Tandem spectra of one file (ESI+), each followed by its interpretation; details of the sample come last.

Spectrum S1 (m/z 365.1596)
365.1606: 1000 [C19H25O7+ precursor]
347.1491: 954 [C19H23O6+]
329.1381: 625 [C19H21O5+]
301.1435: 569 [C18H21O4+]
329.1748: 420
283.1327: 390 [C18H19O3+]
347.1923: 342
255.1372: 331 [C17H19O2+]
324.1453: 274
187.1114: 262 [C13H15O+]
Which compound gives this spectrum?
Ion C19H25O7+, likely [M+H]+ of C19H24O7; structure open. Retention 282 s.

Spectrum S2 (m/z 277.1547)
277.1541: 1000 [C15H21N2O3+ precursor]
259.1449: 531 [C15H19N2O2+]
244.1207: 193 [C14H16N2O2+•]
260.1277: 149 [C15H18NO3+]
124.0756: 123 [C7H10NO+]
221.1159: 100
230.1049: 85 [C13H14N2O2+•]
161.0959: 81 [C11H13O+]
236.1273: 73 [C13H18NO3+]
165.0551: 61 [C9H9O3+]
Identity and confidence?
The ion is C15H21N2O3+. Retention 283 s.

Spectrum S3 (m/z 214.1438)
196.1330: 1000 [C11H18NO2+]
178.1224: 520 [C11H16NO+]
153.0909: 134 [C9H13O2+]
111.0439: 89 [C6H7O2+]
150.0912: 35
105.0696: 11
107.0852: 10
What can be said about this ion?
Ion C11H20NO3+, likely [M+H]+ of C11H19NO3; structure open. Retention 286 s.

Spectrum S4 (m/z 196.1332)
178.1224: 1000 [C11H16NO+]
196.1330: 948 [C11H18NO2+ precursor]
113.9636: 571
131.9741: 283
154.9899: 108
150.0909: 107 [C9H12NO+]
124.0755: 65 [C7H10NO+]
150.1275: 54 [C10H16N+]
122.0963: 41 [C8H12N+]
138.0914: 41 [C8H12NO+]
Annotation?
The ion is C11H18NO2+. Possibly an in-source product of S3. Retention 286 s.

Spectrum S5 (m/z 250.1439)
250.1435: 1000 [C14H20NO3+ precursor]
138.0548: 612 [C7H8NO2+]
206.1174: 311 [C12H16NO2+]
232.1325: 47 [C14H18NO2+]
188.1064: 47 [C12H14NO+]
110.0602: 36 [C6H8NO+]
204.1378: 34 [C13H18NO+]
232.0974: 24
122.0599: 19
232.1683: 18
What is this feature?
The ion is C14H20NO3+. Retention 287 s.

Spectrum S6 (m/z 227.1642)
109.1012: 1000 [C8H13+]
209.1535: 440 [C13H21O2+]
127.1116: 414 [C8H15O+]
151.1117: 411 [C10H15O+]
123.0803: 376 [C8H11O+]
133.1010: 226 [C10H13+]
191.1430: 225 [C13H19O+]
107.0855: 182 [C8H11+]
121.1011: 179 [C9H13+]
173.1325: 178 [C13H17+]
Which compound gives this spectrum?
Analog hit: 7-methylidene-10-oxo-4-propan-2-ylundec-5-enoic acid | C=C(C=CC(CCC(=O)O)C(C)C)CCC(C)=O | [M+H]+ | delta -26.0157 | -C2H2. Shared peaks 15, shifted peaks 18. That gives C13H22O3 ([M+H]+). Treat the relationship as a lead only. Retention 290 s.

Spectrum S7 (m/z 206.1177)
206.1174: 1000 [C12H16NO2+ precursor]
178.1224: 136 [C11H16NO+]
123.0804: 93 [C8H11O+]
188.1063: 82 [C12H14NO+]
160.0756: 77 [C10H10NO+]
95.0855: 64 [C7H11+]
141.9784: 35
84.0443: 34 [C4H6NO+]
164.1067: 34 [C10H14NO+]
116.0529: 28
What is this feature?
The ion is C12H16NO2+. Retention 292 s.

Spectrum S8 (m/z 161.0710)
161.0710: 1000 [C9H9N2O+ precursor]
133.0760: 530 [C8H9N2+]
106.0651: 208 [C7H8N+]
132.0681: 57 [C8H8N2+•]
134.0598: 10
105.0699: 7
146.0726: 6
Which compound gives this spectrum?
Ion C9H9N2O+, likely [M+H]+ of C9H8N2O; structure open. Retention 293 s.
Chance of each structure for C9H8N2O [M+H]+: 20% N-(1H-indol-3-yl)formamide, O=CNc1c[nH]c2ccccc12; 4% 4-(1,3-oxazol-5-yl)aniline, Nc1ccc(-c2cnco2)cc1; 76% other

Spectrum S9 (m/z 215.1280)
155.1066: 1000 [C9H15O2+]
113.0960: 233 [C7H13O+]
111.0804: 128 [C7H11O+]
139.0753: 126 [C8H11O2+]
97.0648: 118 [C6H9O+]
95.0855: 113 [C7H11+]
157.0860: 99 [C8H13O3+]
197.1171: 91 [C11H17O3+]
161.0960: 75 [C11H13O+]
198.1205: 66
Identity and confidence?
The ion is C11H19O4+. Retention 295 s.

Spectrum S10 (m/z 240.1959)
104.0705: 1000 [C4H10NO2+]
240.1957: 859 [C14H26NO2+ precursor]
172.1331: 553 [C9H18NO2+]
87.0441: 257 [C4H7O2+]
86.0601: 139 [C4H8NO+]
170.1175: 102 [C9H16NO2+]
116.0705: 100 [C5H10NO2+]
98.0600: 65 [C5H8NO+]
102.0549: 32
84.0808: 28
Identity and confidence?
The ion is C14H26NO2+. Retention 296 s.

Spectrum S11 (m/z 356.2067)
303.1590: 1000 [C18H23O4+]
261.1486: 517 [C16H21O3+]
321.1691: 398 [C18H25O5+]
277.1435: 162 [C16H21O4+]
149.0597: 112 [C9H9O2+]
235.1332: 93 [C14H19O3+]
151.0755: 76 [C9H11O2+]
321.1328: 64
191.1061: 55 [C12H15O2+]
89.0596: 52 [C4H9O2+]
Identity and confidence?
The ion is C18H30NO6+. Retention 297 s.

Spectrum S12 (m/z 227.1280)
227.1277: 1000 [C12H19O4+ precursor]
125.0961: 403 [C8H13O+]
123.0804: 387 [C8H11O+]
121.1010: 262 [C9H13+]
107.0855: 255 [C8H11+]
97.1011: 248 [C7H13+]
149.0961: 215 [C10H13O+]
189.1119: 214 [C9H17O4+]
169.0859: 185 [C9H13O3+]
191.1069: 165 [C12H15O2+]
What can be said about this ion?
The ion is C12H19O4+. Retention 300 s.

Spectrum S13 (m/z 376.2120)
376.2115: 1000 [C21H30NO5+ precursor]
206.1174: 140 [C12H16NO2+]
358.2026: 94
332.2220: 48 [C20H30NO3+]
107.0854: 29 [C8H11+]
335.1496: 24
153.0911: 19 [C9H13O2+]
93.0699: 14 [C7H9+]
206.0665: 14
340.1916: 13
Best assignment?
The ion is C21H30NO5+. Retention 302 s.

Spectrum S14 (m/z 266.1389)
147.1167: 1000 [C11H15+]
248.1280: 848 [C14H18NO3+]
249.1121: 812 [C14H17O4+]
149.1324: 614 [C11H17+]
84.0808: 560 [C5H10N+]
266.1389: 541 [C14H20NO4+ precursor]
121.1012: 444 [C9H13+]
188.1066: 398 [C12H14NO+]
202.1219: 264 [C13H16NO+]
93.0699: 190 [C7H9+]
Annotation?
The ion is C14H20NO4+. Retention 302 s.

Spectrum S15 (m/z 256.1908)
120.0654: 1000 [C4H10NO3+]
188.1280: 696 [C9H18NO3+]
102.0549: 365 [C4H8NO2+]
256.1906: 242 [C14H26NO3+ precursor]
87.0441: 134 [C4H7O2+]
170.1174: 71 [C9H16NO2+]
84.0808: 56 [C5H10N+]
132.0654: 55 [C5H10NO3+]
239.1274: 31
114.0549: 27
Which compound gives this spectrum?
The ion is C14H26NO3+. Retention 305 s.

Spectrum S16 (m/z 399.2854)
399.2851: 1000 [C21H39N2O5+ precursor]
266.2114: 356 [C16H28NO2+]
248.2007: 133 [C16H26NO+]
381.2752: 71 [C21H37N2O4+]
188.0998: 56
284.2214: 51 [C16H30NO3+]
187.0963: 43 [C9H15O4+]
95.0854: 26 [C7H11+]
81.0699: 25 [C6H9+]
107.0853: 23 [C8H11+]
Identity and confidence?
Ion C21H39N2O5+, likely [M+H]+ of C21H38N2O5; structure open. Retention 306 s.

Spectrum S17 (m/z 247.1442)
247.1453: 1000 [C14H19N2O2+ precursor]
230.1175: 420 [C14H16NO2+]
202.1224: 408 [C13H16NO+]
188.1067: 174 [C12H14NO+]
204.1381: 125 [C13H18NO+]
174.0913: 106 [C11H12NO+]
174.1275: 94 [C12H16N+]
135.1168: 86 [C10H15+]
187.1117: 79 [C13H15O+]
161.0962: 72 [C11H13O+]
Identity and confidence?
The ion is C14H19N2O2+. Retention 308 s.

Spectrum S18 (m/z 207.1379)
85.0285: 1000 [C4H5O2+]
207.1375: 554 [C13H19O2+ precursor]
123.1167: 481 [C9H15+]
189.1271: 111 [C13H17O+]
151.0751: 104 [C9H11O2+]
149.0961: 94 [C10H13O+]
147.1167: 68 [C11H15+]
123.0805: 65 [C8H11O+]
119.0853: 64 [C9H11+]
109.0647: 64 [C7H9O+]
Best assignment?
The ion is C13H19O2+. Retention 310 s.

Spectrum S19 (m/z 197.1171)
179.1064: 1000 [C11H15O2+]
197.1168: 415 [C11H17O3+ precursor]
137.0959: 413 [C9H13O+]
109.1011: 350 [C8H13+]
151.1116: 239 [C10H15O+]
133.1009: 211 [C10H13+]
161.0960: 201 [C11H13O+]
95.0491: 182 [C6H7O+]
107.0854: 161 [C8H11+]
135.1167: 125 [C10H15+]
Which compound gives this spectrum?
Ion C11H17O3+, likely [M+H]+ of C11H16O3; structure open. Retention 313 s.
Chance of each structure for C11H16O3 [M+H]+: 14% Loliolide, CC1(C)CC(O)CC2(C)OC(=O)C=C12; 86% other

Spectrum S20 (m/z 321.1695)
321.1703: 1000 [C18H25O5+ precursor]
303.1595: 727 [C18H23O4+]
285.1485: 517 [C18H21O3+]
257.1536: 406 [C17H21O2+]
243.1373: 312 [C16H19O2+]
303.1263: 229
215.1429: 217 [C15H19O+]
261.1477: 212 [C16H21O3+]
173.0962: 208 [C12H13O+]
201.1271: 199 [C14H17O+]
What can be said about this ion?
Ion C18H25O5+, likely [M+H]+ of C18H24O5; structure open. Retention 317 s.

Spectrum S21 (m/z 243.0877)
243.0874: 1000 [C12H11N4O2+ precursor]
172.0867: 138 [C10H10N3+]
216.0766: 137 [C11H10N3O2+]
200.0816: 29 [C11H10N3O+]
198.0657: 17 [C11H8N3O+]
218.0923: 10
174.1024: 8
155.1064: 7
190.0968: 6
109.1011: 6
Best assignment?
[M+H]+ of lumichrome (C12H10N4O2); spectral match. Cc1cc2nc3[nH]c(=O)[nH]c(=O)c3nc2cc1C. Class: Organoheterocyclic compounds > Pteridines and derivatives. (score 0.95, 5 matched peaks). Retention 317 s.

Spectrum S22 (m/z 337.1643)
337.1638: 1000 [C18H25O6+ precursor]
319.1540: 863 [C18H23O5+]
301.1431: 614 [C18H21O4+]
273.1483: 565 [C17H21O3+]
255.1378: 427 [C17H19O2+]
291.1594: 294 [C17H23O4+]
301.1795: 264
173.0959: 261 [C12H13O+]
231.1369: 259 [C15H19O2+]
227.1424: 256 [C16H19O+]
Which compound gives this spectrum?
Ion C18H25O6+, likely [M+H]+ of C18H24O6; structure open. Retention 322 s.

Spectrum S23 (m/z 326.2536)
117.0909: 1000 [C6H13O2+]
309.2269: 525 [C15H33O6+]
175.1328: 316 [C9H19O3+]
115.0753: 169 [C6H11O2+]
309.1353: 69
193.1425: 62 [C9H21O4+]
291.1591: 60
291.1228: 50
308.1544: 50
233.1741: 43 [C12H25O4+]
Best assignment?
Ion C15H36NO6+, likely [M+NH4]+ of C15H32O6; structure open. Likely class: Organooxygen compounds. Retention 324 s.

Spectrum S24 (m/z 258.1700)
183.1014: 1000 [C10H15O3+]
223.1328: 463 [C13H19O3+]
241.1434: 391 [C13H21O4+]
165.0909: 308 [C10H13O2+]
153.0908: 214 [C9H13O2+]
205.1223: 187 [C13H17O2+]
107.0853: 135 [C8H11+]
163.1114: 129 [C11H15O+]
123.0802: 124 [C8H11O+]
125.0962: 120 [C8H13O+]
What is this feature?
The ion is C13H24NO4+. Retention 324 s.

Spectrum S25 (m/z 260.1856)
155.1065: 1000 [C9H15O2+]
113.0959: 134 [C7H13O+]
123.0802: 125 [C8H11O+]
207.1377: 85 [C13H19O2+]
97.0647: 84 [C6H9O+]
149.0960: 77 [C10H13O+]
95.0854: 57 [C7H11+]
243.1591: 57 [C13H23O4+]
141.0907: 55 [C8H13O2+]
121.1010: 49 [C9H13+]
What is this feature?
The ion is C13H26NO4+. Retention 327 s.

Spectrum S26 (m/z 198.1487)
198.1485: 1000 [C11H20NO2+ precursor]
180.1380: 503 [C11H18NO+]
152.1431: 150 [C10H18N+]
110.0963: 36 [C7H12N+]
91.0541: 30 [C7H7+]
109.1011: 28 [C8H13+]
138.0911: 19
170.1536: 18
137.0958: 15
83.0856: 11
What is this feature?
The ion is C11H20NO2+. Retention 329 s.

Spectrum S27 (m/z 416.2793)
416.2795: 1000 [C25H38NO4+ precursor]
398.2686: 306 [C25H36NO3+]
274.2162: 173 [C18H28NO+]
190.1587: 134 [C13H20N+]
380.2580: 37 [C25H34NO2+]
138.1253: 32
177.1510: 31 [C12H19N+•]
162.1274: 31 [C11H16N+]
178.1587: 24 [C12H20N+]
188.1432: 23 [C13H18N+]
What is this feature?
Ion C25H38NO4+, likely [M+H]+ of C25H37NO4; structure open. Retention 330 s.
Chance of each structure for C25H37NO4 [M+H]+: 9% Phomacin C, CC1=CC2C=C(C)C(C)C3C(CC(C)C)NC(=O)C23C(=O)C=CC(O)CC(CO)C1; 4% Cytochrysin B, CC1=CC2C=C(C)C(C)C3C(CC(C)C)NC(=O)C23OC(=O)C=CC(O)CC(C)C1; 87% other

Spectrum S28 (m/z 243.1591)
155.1065: 1000 [C9H15O2+]
113.0959: 360 [C7H13O+]
97.0647: 242 [C6H9O+]
123.0803: 217 [C8H11O+]
149.0959: 161 [C10H13O+]
243.1586: 151 [C13H23O4+ precursor]
107.0853: 149 [C8H11+]
95.0854: 147 [C7H11+]
121.1010: 136 [C9H13+]
198.1485: 131
What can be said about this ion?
Ion C13H23O4+, likely [M+H]+ of C13H22O4; structure open. Retention 331 s.

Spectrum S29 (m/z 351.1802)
201.1119: 1000 [C10H17O4+]
315.1589: 117 [C19H23O4+]
351.1806: 111 [C19H27O6+ precursor]
333.1700: 102 [C19H25O5+]
287.1638: 87 [C18H23O3+]
245.1355: 80
269.1535: 72 [C18H21O2+]
83.0856: 69 [C6H11+]
287.1276: 63 [C17H19O4+]
333.1320: 62
Annotation?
The ion is C19H27O6+. Retention 332 s.

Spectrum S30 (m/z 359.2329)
359.2331: 1000 [C21H31N2O3+ precursor]
205.1335: 562 [C12H17N2O+]
149.0960: 235 [C10H13O+]
256.2269: 234
133.1010: 175 [C10H13+]
135.0801: 169 [C9H11O+]
161.0958: 163 [C11H13O+]
164.1069: 156 [C10H14NO+]
107.0854: 149 [C8H11+]
122.0965: 115 [C8H12N+]
Identity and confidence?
Ion C21H31N2O3+, likely [M+H]+ of C21H30N2O3; structure open. Retention 332 s.

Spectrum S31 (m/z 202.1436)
170.1173: 1000 [C9H16NO2+]
125.0959: 424 [C8H13O+]
97.1011: 267 [C7H13+]
107.0854: 233 [C8H11+]
135.0802: 219 [C9H11O+]
153.0908: 184 [C9H13O2+]
142.1225: 121 [C8H16NO+]
83.0855: 87 [C6H11+]
152.1068: 75 [C9H14NO+]
124.1119: 69 [C8H14N+]
Which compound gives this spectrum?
The ion is C10H20NO3+. Likely class: Fatty Acyls. Retention 333 s.

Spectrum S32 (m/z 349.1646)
349.1641: 1000 [C19H25O6+ precursor]
331.1540: 750 [C19H23O5+]
285.1487: 479 [C18H21O3+]
313.1435: 446 [C19H21O4+]
331.1917: 292
303.1593: 289 [C18H23O4+]
289.0927: 280
267.1375: 258 [C18H19O2+]
243.1380: 251 [C16H19O2+]
271.1326: 246 [C17H19O3+]
Annotation?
Ion C19H25O6+, likely [M+H]+ of C19H24O6; structure open. Retention 334 s.

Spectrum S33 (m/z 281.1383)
281.1376: 1000 [C15H21O5+ precursor]
179.0701: 676 [C10H11O3+]
197.0806: 646 [C10H13O4+]
263.1275: 398 [C15H19O4+]
151.0752: 235 [C9H11O2+]
235.1325: 173 [C14H19O3+]
207.0651: 161 [C11H11O4+]
217.1220: 132 [C14H17O2+]
263.1637: 103
245.1167: 99 [C15H17O3+]
Best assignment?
Ion C15H21O5+, likely [M+H]+ of C15H20O5; structure open. Retention 334 s.

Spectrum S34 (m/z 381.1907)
345.1698: 1000 [C20H25O5+]
363.1808: 817 [C20H27O6+]
103.0388: 769 [C4H7O3+]
381.1913: 695 [C20H29O7+ precursor]
327.1589: 608 [C20H23O4+]
317.1380: 592 [C18H21O5+]
363.1425: 573
299.1640: 559 [C19H23O3+]
317.1747: 444 [C19H25O4+]
133.1011: 345 [C10H13+]
Best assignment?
Ion C20H29O7+, likely [M+H]+ of C20H28O7; structure open. Retention 335 s.

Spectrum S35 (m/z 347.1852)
347.1871: 1000 [C20H27O5+ precursor]
329.1748: 414 [C20H25O4+]
311.1641: 264 [C20H23O3+]
221.1164: 263 [C13H17O3+]
283.1689: 233 [C19H23O2+]
329.1383: 228
137.0594: 200 [C8H9O2+]
269.1536: 187 [C18H21O2+]
157.1011: 154 [C12H13+]
245.1162: 153 [C15H17O3+]
Best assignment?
The ion is C20H27O5+. Retention 336 s.

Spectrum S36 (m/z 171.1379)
135.1166: 1000 [C10H15+]
97.0647: 957 [C6H9O+]
95.0854: 437 [C7H11+]
107.0854: 394 [C8H11+]
93.0698: 313 [C7H9+]
153.1272: 299 [C10H17O+]
109.1011: 211 [C8H13+]
130.1225: 199
171.1375: 88 [C10H19O2+ precursor]
148.0182: 87
What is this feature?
The ion is C10H19O2+. Retention 336 s.

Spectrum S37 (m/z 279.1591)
149.0232: 1000 [C8H5O3+]
279.1587: 577 [C16H23O4+ precursor]
261.1479: 477 [C16H21O3+]
243.1369: 230 [C16H19O2+]
159.1168: 216 [C12H15+]
133.1010: 214 [C10H13+]
215.1430: 198 [C15H19O+]
261.1112: 169
201.1272: 154 [C14H17O+]
107.0854: 154 [C8H11+]
Which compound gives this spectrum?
Ion C16H23O4+, likely [M+H]+ of C16H22O4; structure open. Retention 337 s.
Chance of each structure for C16H22O4 [M+H]+: 15% Dibutyl phthalate, CCCCOC(=O)c1ccccc1C(=O)OCCCC; 7% CC1CCC2C(C)C(=O)OC34OC5(C)CCC1C23C4O5; 4% CC1=C(C=O)OC2OC3(C)CCC4C(C)CCC1C24O3; 74% other

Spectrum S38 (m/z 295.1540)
295.1525: 1000 [C16H23O5+ precursor]
277.1430: 816 [C16H21O4+]
259.1325: 559 [C16H19O3+]
231.1381: 542 [C15H19O2+]
189.1270: 404 [C13H17O+]
217.1224: 382 [C14H17O2+]
249.1487: 357 [C15H21O3+]
145.1009: 294 [C11H13+]
213.1272: 275 [C15H17O+]
133.1009: 268 [C10H13+]
Best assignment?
Ion C16H23O5+, likely [M+H]+ of C16H22O5; structure open. Retention 338 s.

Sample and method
Source given for the study: environmental samples
MS platform: Q Exactive
Preparation in this study: PPL solid-phase extraction of seawater DOM acidified to different pH; non-targeted LC-MS/MS on Q Exactive.
Material: seawater dissolved organic matter
Extract: PPL solid-phase extraction at pH 4
Setting: coastal pier, seawater
Treatment: sample pH 4 before extraction
Project: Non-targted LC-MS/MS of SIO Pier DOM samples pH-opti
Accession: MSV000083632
